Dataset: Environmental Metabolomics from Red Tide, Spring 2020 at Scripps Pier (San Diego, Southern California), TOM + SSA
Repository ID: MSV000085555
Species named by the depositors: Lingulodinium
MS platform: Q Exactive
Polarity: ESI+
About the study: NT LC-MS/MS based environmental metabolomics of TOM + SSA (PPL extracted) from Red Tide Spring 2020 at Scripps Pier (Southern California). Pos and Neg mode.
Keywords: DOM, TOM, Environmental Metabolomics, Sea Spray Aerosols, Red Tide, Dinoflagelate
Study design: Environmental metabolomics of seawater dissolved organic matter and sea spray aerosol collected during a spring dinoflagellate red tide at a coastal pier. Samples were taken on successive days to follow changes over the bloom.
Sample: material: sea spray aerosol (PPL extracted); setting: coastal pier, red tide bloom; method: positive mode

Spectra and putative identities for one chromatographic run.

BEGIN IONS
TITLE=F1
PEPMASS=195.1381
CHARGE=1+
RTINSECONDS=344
93.0704 65 C7H9+ (C5H10O2 lost)
95.0860 46 C7H11+ (C5H8O2 lost)
107.0859 72 C8H11+ (C4H8O2 lost)
121.1014 46
135.0806 52
135.1169 100 C10H15+ (C2H4O2 lost)
137.0599 44 C8H9O2+ (C4H10 lost)
137.0962 79
149.0234 49
149.0962 56
159.1169 39 C12H15+ (2 H2O lost)
177.0912 39
177.1274 80 C12H17O+ (H2O lost)
195.1380 52 C12H19O2+ (precursor)
END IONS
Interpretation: Composition C12H19O2+; not identified further.

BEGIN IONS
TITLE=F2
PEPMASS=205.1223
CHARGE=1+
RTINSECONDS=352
105.0703 20 C8H9+ (C5H8O2 lost)
117.0702 15 C9H9+ (C4H8O2 lost)
119.0857 23 C9H11+ (C4H6O2 lost)
131.0856 27 C10H11+ (C3H6O2 lost)
145.0649 28 C10H9O+ (C3H8O lost)
145.1012 44 C11H13+ (C2H4O2 lost)
159.0805 24 C11H11O+ (C2H6O lost)
159.1169 41 C12H15+ (CH2O2 lost)
163.0753 17 C10H11O2+ (C3H6 lost)
163.1116 26 C11H15O+ (C2H2O lost)
177.1273 17 C12H17O+ (CO lost)
187.0755 41
187.1117 35 C13H15O+ (H2O lost)
205.1221 100 C13H17O2+ (precursor)
END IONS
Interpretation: Composition C13H17O2+; not identified further.

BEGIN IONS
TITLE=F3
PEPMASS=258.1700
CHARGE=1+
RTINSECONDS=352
81.0705 7 C6H9+ (C7H15NO4 lost)
99.0444 11 C5H7O2+ (C8H17NO2 lost)
109.0651 7 C7H9O+ (C6H15NO3 lost)
113.0600 9 C6H9O2+ (C7H15NO2 lost)
127.0755 10 C7H11O2+ (C6H13NO2 lost)
135.1169 10 C10H15+ (C3H9NO4 lost)
145.1011 8 C11H13+ (C2H11NO4 lost)
159.1168 15 C12H15+ (CH9NO4 lost)
177.1274 45 C12H17O+ (CH7NO3 lost)
187.1117 17 C13H15O+ (H9NO3 lost)
195.1380 36 C12H19O2+ (CH5NO2 lost)
205.1223 100 C13H17O2+ (2 H2O + NH3 lost)
223.1328 93 C13H19O3+ (H2O + NH3 lost)
241.1434 85 C13H21O4+ (NH3 lost)
END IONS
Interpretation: C13H24NO4+; most likely C13H20O4 as [M+NH4]+. No structure assigned.

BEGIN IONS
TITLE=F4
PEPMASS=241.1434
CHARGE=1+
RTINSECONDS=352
81.0705 18 C6H9+ (C7H12O4 lost)
99.0445 17 C5H7O2+ (C8H14O2 lost)
107.0859 19 C8H11+ (C5H10O4 lost)
109.0651 17 C7H9O+ (C6H12O3 lost)
121.1014 17
127.0755 17 C7H11O2+ (C6H10O2 lost)
135.1169 20 C10H15+ (C3H6O4 lost)
159.1169 27 C12H15+ (CH6O4 lost)
177.1274 61 C12H17O+ (CH2O2 + H2O lost)
187.1117 25 C13H15O+ (3 H2O lost)
195.1380 37 C12H19O2+ (CH2O2 lost)
205.1223 100 C13H17O2+ (2 H2O lost)
223.1328 64 C13H19O3+ (H2O lost)
241.1432 23 C13H21O4+ (precursor)
END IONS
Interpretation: Composition C13H21O4+; not identified further.

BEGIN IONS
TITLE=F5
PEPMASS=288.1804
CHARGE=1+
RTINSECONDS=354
95.0860 13 C7H11+ (C7H15NO5 lost)
99.0445 15 C5H7O2+ (C9H19NO3 lost)
111.0808 16 C7H11O+ (C7H15NO4 lost)
123.0807 23
137.0961 19
149.0598 21 C9H9O2+ (C5H17NO3 lost)
155.1067 25 C9H15O2+ (C5H11NO3 lost)
175.1118 13 C12H15O+ (C2H11NO4 lost)
189.1274 29 C13H17O+ (CH9NO4 lost)
193.1224 31 C12H17O2+ (C2H9NO3 lost)
207.1380 30 C13H19O2+ (CH7NO3 lost)
217.1223 36 C14H17O2+ (H9NO3 lost)
235.1328 100 C14H19O3+ (2 H2O + NH3 lost)
253.1434 50 C14H21O4+ (H2O + NH3 lost)
END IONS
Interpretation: C14H26NO5+; most likely C14H22O5 as [M+NH4]+. No structure assigned.

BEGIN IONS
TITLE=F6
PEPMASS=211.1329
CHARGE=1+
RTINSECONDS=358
81.0705 34 C6H9+ (C6H10O3 lost)
95.0860 38 C7H11+ (C5H8O3 lost)
99.0446 38 C5H7O2+ (C7H12O lost)
107.0859 34 C8H11+ (C4H8O3 lost)
109.0652 35 C7H9O+ (C5H10O2 lost)
113.0601 31 C6H9O2+ (C6H10O lost)
127.0756 41 C7H11O2+ (C5H8O lost)
133.1013 40
147.1169 52 C11H15+ (CH2O2 + H2O lost)
151.1118 41 C10H15O+ (C2H4O2 lost)
165.0911 33 C10H13O2+ (C2H6O lost)
165.1275 87 C11H17O+ (CH2O2 lost)
193.1225 100 C12H17O2+ (H2O lost)
211.1328 48 C12H19O3+ (precursor)
END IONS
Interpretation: Composition C12H19O3+; not identified further.

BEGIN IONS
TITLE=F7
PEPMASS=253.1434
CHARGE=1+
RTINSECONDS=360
95.0860 42 C7H11+ (C7H10O4 lost)
99.0445 43 C5H7O2+ (C9H14O2 lost)
105.0703 45 C8H9+ (C6H12O4 lost)
119.0857 51 C9H11+ (C5H10O4 lost)
133.1013 48
147.1168 47 C11H15+ (C3H6O4 lost)
175.1118 48 C12H15O+ (C2H6O3 lost)
175.1481 42 C13H19+ (CH2O4 lost)
189.1274 52 C13H17O+ (CH2O2 + H2O lost)
193.1223 57 C12H17O2+ (C2H4O2 lost)
207.1379 55 C13H19O2+ (CH2O2 lost)
217.1225 53 C14H17O2+ (2 H2O lost)
235.1332 100 C14H19O3+ (H2O lost)
253.1427 80 C14H21O4+ (precursor)
END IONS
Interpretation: Composition C14H21O4+; not identified further.

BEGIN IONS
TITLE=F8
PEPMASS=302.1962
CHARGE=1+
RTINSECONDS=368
95.0496 21 C6H7O+
99.0445 19 C5H7O2+
109.0651 38 C7H9O+ (C8H19NO4 lost)
109.1015 19 C8H13+ (C7H15NO5 lost)
113.0600 19 C6H9O2+ (C9H19NO3 lost)
123.0807 14
141.0910 14 C8H13O2+ (C7H15NO3 lost)
189.1274 13 C13H17O+ (C2H11NO4 lost)
203.1429 17 C14H19O+ (CH9NO4 lost)
221.1535 25 C14H21O2+ (CH7NO3 lost)
231.1380 36 C15H19O2+ (H9NO3 lost)
249.1485 100 C15H21O3+ (2 H2O + NH3 lost)
267.1231 13
267.1590 43 C15H23O4+ (H2O + NH3 lost)
END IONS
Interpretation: C15H28NO5+; most likely C15H24O5 as [M+NH4]+. No structure assigned.

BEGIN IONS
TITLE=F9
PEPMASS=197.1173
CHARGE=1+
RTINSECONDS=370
81.0705 56 C6H9+ (C5H8O3 lost)
83.0497 93 C5H7O+ (C6H10O2 lost)
95.0860 72 C7H11+ (C4H6O3 lost)
99.0445 79 C5H7O2+ (C6H10O lost)
109.1015 53 C8H13+ (C3H4O3 lost)
119.0858 58 C9H11+ (C2H6O3 lost)
123.0806 77
133.1013 57
137.0962 82
151.0754 58 C9H11O2+ (C2H6O lost)
151.1117 64 C10H15O+ (CH2O2 lost)
161.1324 57
179.1067 100 C11H15O2+ (H2O lost)
197.1172 61 C11H17O3+ (precursor)
END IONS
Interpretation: Composition C11H17O3+; not identified further.

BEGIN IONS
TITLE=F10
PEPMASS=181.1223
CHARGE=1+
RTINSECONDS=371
79.0549 29 C6H7+ (C5H10O2 lost)
93.0704 49 C7H9+ (C4H8O2 lost)
95.0496 22 C6H7O+ (C5H10O lost)
107.0860 44 C8H11+ (C3H6O2 lost)
109.0652 24 C7H9O+ (C4H8O lost)
121.0651 28 C8H9O+ (C3H8O lost)
121.1015 100
123.0807 57
135.0806 47
135.1169 36 C10H15+ (CH2O2 lost)
145.1013 26 C11H13+ (2 H2O lost)
163.0754 28
163.1118 58 C11H15O+ (H2O lost)
181.1223 50 C11H17O2+ (precursor)
END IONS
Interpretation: Composition C11H17O2+; not identified further.

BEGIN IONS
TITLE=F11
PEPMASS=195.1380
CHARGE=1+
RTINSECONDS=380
81.0705 30 C6H9+ (C6H10O2 lost)
93.0704 41 C7H9+ (C5H10O2 lost)
95.0860 29 C7H11+ (C5H8O2 lost)
107.0859 47 C8H11+ (C4H8O2 lost)
109.0652 69 C7H9O+ (C5H10O lost)
121.1015 33
123.0807 82
135.0806 34
135.1169 62 C10H15+ (C2H4O2 lost)
137.0962 100
149.0962 35
159.1169 36 C12H15+ (2 H2O lost)
177.1275 59 C12H17O+ (H2O lost)
195.1379 50 C12H19O2+ (precursor)
END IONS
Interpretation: Composition C12H19O2+; not identified further.

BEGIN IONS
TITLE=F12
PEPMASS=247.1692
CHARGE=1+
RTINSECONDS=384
121.1014 5
133.1013 6
135.0806 8
147.0805 13 C10H11O+ (C6H12O lost)
155.0702 6
159.1170 5 C12H15+ (C4H8O2 lost)
173.0959 6 C12H13O+ (C4H10O lost)
173.1325 5 C13H17+ (C3H6O2 lost)
187.1117 10 C13H15O+ (C3H8O lost)
189.1274 23 C13H17O+ (C3H6O lost)
205.1587 5 C14H21O+ (C2H2O lost)
229.0858 6
229.1587 24 C16H21O+ (H2O lost)
247.1692 100 C16H23O2+ (precursor)
END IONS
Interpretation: Composition C16H23O2+; not identified further.
Chance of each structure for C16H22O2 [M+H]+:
- CC(=O)C=C(C)C=CC1C(C)=CC(=O)CC1(C)C: 6%
- 10-butyl-2-methyltricyclo[6.3.0.01,5]undec-10-ene-3,7-dione, CCCCC1=CC23C(CC(=O)C2C)CC(=O)C3C1: 5%
- not listed: 89%

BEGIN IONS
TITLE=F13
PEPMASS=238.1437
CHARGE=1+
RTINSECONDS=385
85.1018 3
126.0551 23 C6H8NO2+ (C7H12O lost)
154.0499 100 C7H8NO3+ (C6H12 lost)
238.1436 80 C13H20NO3+ (precursor)
END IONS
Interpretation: C13H20NO3+; most likely C13H19NO3 as [M+H]+. No structure assigned.

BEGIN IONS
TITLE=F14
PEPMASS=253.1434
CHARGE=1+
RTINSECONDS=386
95.0860 47 C7H11+ (C7H10O4 lost)
107.0859 63 C8H11+ (C6H10O4 lost)
119.0858 51 C9H11+ (C5H10O4 lost)
123.0806 48
133.1013 50
147.1168 50 C11H15+ (C3H6O4 lost)
159.1168 49 C12H15+ (C2H6O4 lost)
189.1275 46 C13H17O+ (CH2O2 + H2O lost)
193.1223 92 C12H17O2+ (C2H4O2 lost)
207.1380 60 C13H19O2+ (CH2O2 lost)
217.1226 50 C14H17O2+ (2 H2O lost)
235.1332 100 C14H19O3+ (H2O lost)
235.1695 60
253.1428 82 C14H21O4+ (precursor)
END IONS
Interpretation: Composition C14H21O4+; not identified further.

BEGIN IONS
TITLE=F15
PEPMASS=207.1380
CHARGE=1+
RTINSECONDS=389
99.0446 24 C5H7O2+ (C8H12 lost)
105.0703 28 C8H9+ (C5H10O2 lost)
107.0859 23 C8H11+ (C5H8O2 lost)
119.0858 39 C9H11+ (C4H8O2 lost)
133.1013 25
137.0961 52
147.0806 24 C10H11O+ (C3H8O lost)
147.1169 44 C11H15+ (C2H4O2 lost)
149.0962 44
161.0961 32 C11H13O+ (C2H6O lost)
161.1325 32 C12H17+ (CH2O2 lost)
165.0910 23 C10H13O2+ (C3H6 lost)
189.1275 34 C13H17O+ (H2O lost)
207.1380 100 C13H19O2+ (precursor)
END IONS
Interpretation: Composition C13H19O2+; not identified further.

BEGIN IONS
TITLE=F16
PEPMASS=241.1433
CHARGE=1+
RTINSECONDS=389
81.0705 58 C6H9+ (C7H12O4 lost)
93.0704 44 C7H9+ (C6H12O4 lost)
95.0860 58 C7H11+ (C6H10O4 lost)
107.0859 58 C8H11+ (C5H10O4 lost)
109.1015 41 C8H13+ (C5H8O4 lost)
121.1015 63
123.0807 44
135.1169 47 C10H15+ (C3H6O4 lost)
159.1169 41 C12H15+ (CH6O4 lost)
163.1118 44 C11H15O+ (C2H6O3 lost)
177.1276 67 C12H17O+ (CH2O2 + H2O lost)
195.1381 72 C12H19O2+ (CH2O2 lost)
205.1225 89 C13H17O2+ (2 H2O lost)
223.1329 100 C13H19O3+ (H2O lost)
END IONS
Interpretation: Composition C13H21O4+; not identified further.

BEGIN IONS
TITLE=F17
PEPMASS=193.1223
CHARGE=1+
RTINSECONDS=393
93.0704 31 C7H9+ (C5H8O2 lost)
95.0860 30 C7H11+ (C5H6O2 lost)
105.0703 51 C8H9+ (C4H8O2 lost)
107.0860 31 C8H11+ (C4H6O2 lost)
119.0858 47 C9H11+ (C3H6O2 lost)
133.1013 67
135.0805 31
147.0804 37 C10H11O+ (C2H6O lost)
147.1169 80 C11H15+ (CH2O2 lost)
151.1118 34 C10H15O+ (C2H2O lost)
165.1274 44 C11H17O+ (CO lost)
175.0755 62
175.1118 43 C12H15O+ (H2O lost)
193.1223 100 C12H17O2+ (precursor)
END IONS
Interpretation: Composition C12H17O2+; not identified further.

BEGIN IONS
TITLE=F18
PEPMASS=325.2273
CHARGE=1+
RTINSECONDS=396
84.0814 15 C5H10N+
86.0970 100 C5H12N+
91.0547 65 C7H7+ benzyl/tropylium
233.1648 44 C14H21N2O+ (C7H8 lost)
325.2277 43 C21H29N2O+ (precursor)
END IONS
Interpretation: [M]+, C21H29N2O, C(c1ccccc1)[N+](CC)(CC)CC(=O)Nc1c(C)cccc1C, Denatonium [level 2]. Compound class: Organic acids and derivatives > Carboxylic acids and derivatives.

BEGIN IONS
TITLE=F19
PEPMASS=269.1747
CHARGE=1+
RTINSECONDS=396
81.0705 24 C6H9+ (C9H16O4 lost)
95.0860 34 C7H11+ (C8H14O4 lost)
107.0859 23 C8H11+ (C7H14O4 lost)
119.0858 28 C9H11+ (C6H14O4 lost)
121.1014 22
131.0857 21 C10H11+ (C5H14O4 lost)
133.1013 39
173.1325 100 C13H17+ (C2H8O4 lost)
177.0910 27
191.1068 22 C12H15O2+ (C3H10O2 lost)
215.1432 26 C15H19O+ (3 H2O lost)
226.1463 57
233.1536 73 C15H21O2+ (2 H2O lost)
251.1639 24 C15H23O3+ (H2O lost)
END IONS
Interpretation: Composition C15H25O4+; not identified further.

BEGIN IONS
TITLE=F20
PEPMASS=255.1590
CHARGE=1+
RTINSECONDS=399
81.0705 44 C6H9+ (C8H14O4 lost)
93.0704 44 C7H9+ (C7H14O4 lost)
95.0860 57 C7H11+ (C7H12O4 lost)
107.0859 52 C8H11+ (C6H12O4 lost)
109.0652 39 C7H9O+ (C7H14O3 lost)
109.1016 43 C8H13+ (C6H10O4 lost)
121.1015 42
123.0807 53
159.1169 39 C12H15+ (C2H8O4 lost)
173.1325 38 C13H17+ (CH6O4 lost)
191.1432 52 C13H19O+ (CH2O2 + H2O lost)
209.1537 38 C13H21O2+ (CH2O2 lost)
219.1381 100 C14H19O2+ (2 H2O lost)
237.1486 86 C14H21O3+ (H2O lost)
END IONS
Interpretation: C14H23O4+; most likely C14H22O4 as [M+H]+. No structure assigned.

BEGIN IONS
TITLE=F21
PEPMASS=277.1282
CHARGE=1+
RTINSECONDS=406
105.0186 8 C3H5O4+ (C9H16O3 lost)
115.0392 3 C5H7O3+ (C7H14O4 lost)
129.0184 11 C5H5O4+ (C7H16O3 lost)
133.0497 17 C5H9O4+ (C7H12O3 lost)
139.0026 4
157.0495 100 C7H9O4+ (C5H12O3 lost)
203.0912 3 C9H15O5+ (C3H6O2 lost)
END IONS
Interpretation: Neutral formula C12H20O7 ([M+H]+); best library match Triethyl citrate, SMILES CCOC(=O)CC(O)(CC(=O)OCC)C(=O)OCC. Class: Organic acids and derivatives / Carboxylic acids and derivatives.

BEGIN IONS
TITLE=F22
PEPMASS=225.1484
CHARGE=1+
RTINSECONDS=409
81.0705 52 C6H9+ (C7H12O3 lost)
95.0860 52 C7H11+ (C6H10O3 lost)
99.0445 45 C5H7O2+ (C8H14O lost)
107.0859 48 C8H11+ (C5H10O3 lost)
109.0652 59 C7H9O+ (C6H12O2 lost)
109.1015 45 C8H13+ (C5H8O3 lost)
119.0858 51 C9H11+ (C4H10O3 lost)
123.0807 46
127.0755 44 C7H11O2+ (C6H10O lost)
161.1326 68 C12H17+ (CH2O2 + H2O lost)
165.0911 49 C10H13O2+ (C3H8O lost)
179.1430 61 C12H19O+ (CH2O2 lost)
207.1380 100 C13H19O2+ (H2O lost)
225.1483 67 C13H21O3+ (precursor)
END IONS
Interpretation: C13H21O3+; most likely C13H20O3 as [M+H]+. No structure assigned.

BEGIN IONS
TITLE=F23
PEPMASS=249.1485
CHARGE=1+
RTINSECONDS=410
93.0703 11 C7H9+ (C8H12O3 lost)
107.0860 13 C8H11+ (C7H10O3 lost)
109.1016 49 C8H13+ (C7H8O3 lost)
119.0858 12 C9H11+ (C6H10O3 lost)
121.1014 11
133.1014 12
143.1068 61 C8H15O2+ (C7H6O lost)
149.0599 21 C9H9O2+ (C6H12O lost)
189.0911 12 C12H13O2+ (C3H8O lost)
189.1273 14 C13H17O+ (C2H4O2 lost)
203.1430 14 C14H19O+ (CH2O2 lost)
231.1018 16
231.1378 27 C15H19O2+ (H2O lost)
249.1478 100 C15H21O3+ (precursor)
END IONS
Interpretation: Composition C15H21O3+; not identified further.

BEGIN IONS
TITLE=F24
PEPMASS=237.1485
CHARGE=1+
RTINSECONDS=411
81.0705 35 C6H9+ (C8H12O3 lost)
83.0498 23
95.0860 20 C7H11+ (C7H10O3 lost)
101.0238 21
111.0444 100 C6H7O2+ (C8H14O lost)
119.0858 28 C9H11+ (C5H10O3 lost)
121.1014 39
159.1169 44 C12H15+ (C2H6O3 lost)
177.1273 26 C12H17O+ (C2H4O2 lost)
179.1066 24 C11H15O2+ (C3H6O lost)
191.1430 19
201.1274 20 C14H17O+ (2 H2O lost)
219.1381 51 C14H19O2+ (H2O lost)
237.1483 46 C14H21O3+ (precursor)
END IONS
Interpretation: Level 3: related to the [M+H]+ ion of 7-methylidene-10-oxo-4-propan-2-ylundec-5-enoic acid, C=C(C=CC(CCC(=O)O)C(C)C)CCC(C)=O, with -CH4 (-16.0313 Da). Ion C14H21O3+, neutral C14H20O3. The scaffold is a hypothesis.

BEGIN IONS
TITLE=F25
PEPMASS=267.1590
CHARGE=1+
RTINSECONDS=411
95.0860 38 C7H11+ (C8H12O4 lost)
107.0859 37 C8H11+ (C7H12O4 lost)
109.0651 32 C7H9O+ (C8H14O3 lost)
109.1015 38 C8H13+ (C7H10O4 lost)
119.0858 36 C9H11+ (C6H12O4 lost)
121.1014 33
123.0807 32
137.0962 31
203.1432 36 C14H19O+ (CH2O2 + H2O lost)
207.1380 37 C13H19O2+ (C2H4O2 lost)
221.1535 35 C14H21O2+ (CH2O2 lost)
231.1379 55 C15H19O2+ (2 H2O lost)
249.1488 100 C15H21O3+ (H2O lost)
267.1582 69 C15H23O4+ (precursor)
END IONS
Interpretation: Composition C15H23O4+; not identified further.

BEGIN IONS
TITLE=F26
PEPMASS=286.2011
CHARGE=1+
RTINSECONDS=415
99.0445 27 C5H7O2+ (C10H21NO2 lost)
109.1016 17 C8H13+ (C7H15NO4 lost)
119.0858 26 C9H11+ (C6H17NO4 lost)
133.1013 48
147.1169 15 C11H15+ (C4H13NO4 lost)
171.1170 13 C13H15+ (C2H13NO4 lost)
173.1326 46 C13H17+ (C2H11NO4 lost)
175.1118 28 C12H15O+ (C3H13NO3 lost)
193.1224 37 C12H17O2+ (C3H11NO2 lost)
197.1326 17 C15H17+ (H11NO4 lost)
215.1431 30 C15H19O+ (H9NO3 lost)
233.1537 100 C15H21O2+ (2 H2O + NH3 lost)
251.1641 40 C15H23O3+ (H2O + NH3 lost)
269.1382 15
END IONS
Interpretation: Composition C15H28NO4+; not identified further.

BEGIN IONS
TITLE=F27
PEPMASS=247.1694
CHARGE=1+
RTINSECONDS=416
121.1015 5
133.1013 6
135.0806 8
145.1013 6 C11H13+ (C5H10O2 lost)
147.0805 14 C10H11O+ (C6H12O lost)
159.1169 5 C12H15+ (C4H8O2 lost)
173.0963 7 C12H13O+ (C4H10O lost)
173.1326 6 C13H17+ (C3H6O2 lost)
187.1118 11 C13H15O+ (C3H8O lost)
187.1479 5 C14H19+ (C2H4O2 lost)
189.1275 23 C13H17O+ (C3H6O lost)
205.1589 5 C14H21O+ (C2H2O lost)
229.1587 23 C16H21O+ (H2O lost)
247.1693 100 C16H23O2+ (precursor)
END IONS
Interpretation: Composition C16H23O2+; not identified further.

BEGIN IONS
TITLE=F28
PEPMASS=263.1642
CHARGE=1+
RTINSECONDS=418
81.0705 18 C6H9+ (C10H14O3 lost)
93.0704 23 C7H9+ (C9H14O3 lost)
95.0497 21 C6H7O+ (C10H16O2 lost)
95.0861 24 C7H11+ (C9H12O3 lost)
107.0859 22 C8H11+ (C8H12O3 lost)
109.0652 21 C7H9O+ (C9H14O2 lost)
119.0858 21 C9H11+ (C7H12O3 lost)
121.1015 18
123.0807 34
203.1065 20 C13H15O2+ (C3H8O lost)
217.1228 23 C14H17O2+ (C2H6O lost)
245.1176 32
245.1541 38 C16H21O2+ (H2O lost)
263.1633 100 C16H23O3+ (precursor)
END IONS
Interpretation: Composition C16H23O3+; not identified further.

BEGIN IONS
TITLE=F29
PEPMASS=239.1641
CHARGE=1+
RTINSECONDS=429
93.0704 34 C7H9+ (C7H14O3 lost)
95.0496 35 C6H7O+ (C8H16O2 lost)
105.0339 59 C7H5O+ (C7H18O2 lost)
107.0859 49 C8H11+ (C6H12O3 lost)
119.0858 42 C9H11+ (C5H12O3 lost)
121.1014 44
123.0806 35
133.1013 59
135.1169 34 C10H15+ (C4H8O3 lost)
161.0961 43 C11H13O+ (C3H10O2 lost)
163.0753 55
179.1067 100 C11H15O2+ (C3H8O lost)
221.1534 59 C14H21O2+ (H2O lost)
239.1639 58 C14H23O3+ (precursor)
END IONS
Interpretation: Composition C14H23O3+; not identified further.

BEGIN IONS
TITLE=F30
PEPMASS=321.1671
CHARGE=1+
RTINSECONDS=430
81.0705 5 C6H9+
95.0497 5 C6H7O+
95.0860 4 C7H11+
97.0653 4 C6H9O+
99.0445 6 C5H7O2+
107.0860 4 C8H11+
109.0652 6 C7H9O+
111.0809 5 C7H11O+
113.0600 6 C6H9O2+
123.0807 5
205.1225 7 C13H17O2+ (C3H9NaO3 lost)
223.1329 9 C13H19O3+ (C3H7NaO2 lost)
303.1581 5 C16H24NaO4+ (H2O lost)
321.1674 100 C16H26NaO5+ (precursor)
END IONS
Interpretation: C16H26NaO5+; most likely C16H26O5 as [M+Na]+. No structure assigned.

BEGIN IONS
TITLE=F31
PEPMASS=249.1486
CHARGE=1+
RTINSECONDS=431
81.0705 11 C6H9+ (C9H12O3 lost)
93.0704 11 C7H9+ (C8H12O3 lost)
107.0859 17 C8H11+ (C7H10O3 lost)
109.0651 13 C7H9O+ (C8H12O2 lost)
119.0858 12 C9H11+ (C6H10O3 lost)
121.1013 13
133.1013 12
189.0910 14 C12H13O2+ (C3H8O lost)
189.1272 14 C13H17O+ (C2H4O2 lost)
203.1067 14 C13H15O2+ (C2H6O lost)
203.1430 16 C14H19O+ (CH2O2 lost)
231.1024 18
231.1380 30 C15H19O2+ (H2O lost)
249.1482 100 C15H21O3+ (precursor)
END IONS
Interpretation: Composition C15H21O3+; not identified further. Likely class: Prenol lipids.

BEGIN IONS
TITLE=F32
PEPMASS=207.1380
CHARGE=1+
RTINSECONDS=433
105.0703 40 C8H9+ (C5H10O2 lost)
107.0860 26 C8H11+ (C5H8O2 lost)
109.0652 22 C7H9O+ (C6H10O lost)
119.0858 42 C9H11+ (C4H8O2 lost)
121.1014 21
133.1013 25
147.0805 21 C10H11O+ (C3H8O lost)
147.1169 63 C11H15+ (C2H4O2 lost)
149.0962 28
149.1326 24 C11H17+ (C2H2O2 lost)
161.0961 22 C11H13O+ (C2H6O lost)
161.1326 41 C12H17+ (CH2O2 lost)
189.1275 54 C13H17O+ (H2O lost)
207.1380 100 C13H19O2+ (precursor)
END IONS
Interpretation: Composition C13H19O2+; not identified further.

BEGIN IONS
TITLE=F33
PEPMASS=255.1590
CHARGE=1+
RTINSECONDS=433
81.0705 57 C6H9+ (C8H14O4 lost)
93.0704 43 C7H9+ (C7H14O4 lost)
95.0860 66 C7H11+ (C7H12O4 lost)
100.0762 74
107.0860 58 C8H11+ (C6H12O4 lost)
109.1016 49 C8H13+ (C6H10O4 lost)
116.0532 58
119.0858 42 C9H11+ (C5H12O4 lost)
121.1014 58
159.1169 45 C12H15+ (C2H8O4 lost)
191.1433 46 C13H19O+ (CH2O2 + H2O lost)
209.1535 45 C13H21O2+ (CH2O2 lost)
219.1381 90 C14H19O2+ (2 H2O lost)
237.1486 100 C14H21O3+ (H2O lost)
END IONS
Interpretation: Composition C14H23O4+; not identified further.
